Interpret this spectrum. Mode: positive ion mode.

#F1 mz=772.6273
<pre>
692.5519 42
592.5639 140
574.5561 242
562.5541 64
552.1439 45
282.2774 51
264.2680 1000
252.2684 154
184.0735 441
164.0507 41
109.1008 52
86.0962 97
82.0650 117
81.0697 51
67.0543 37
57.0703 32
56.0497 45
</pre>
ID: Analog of HexCer 36:1;O2; mass difference +44.0262, +C2H4O. That gives C44H85NO9 ([M+H]+). Treat the relationship as a lead only. It comes off at 556 s.
Fragment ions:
- m/z 184.0735 C9H12O4+•
- m/z 252.2684 C17H34N+
- m/z 264.2680 C18H34N+
- m/z 562.5541 C37H72NO2+
- m/z 574.5561 C38H72NO2+
- m/z 592.5639 C38H74NO3+

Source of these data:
Organism or sample type: Mus musculus
MS platform: Q Exactive
Run details: genotype: Baat knockout; material: kidney; extract: 70% methanol
Dataset: BAAT knockout mouse metabolome
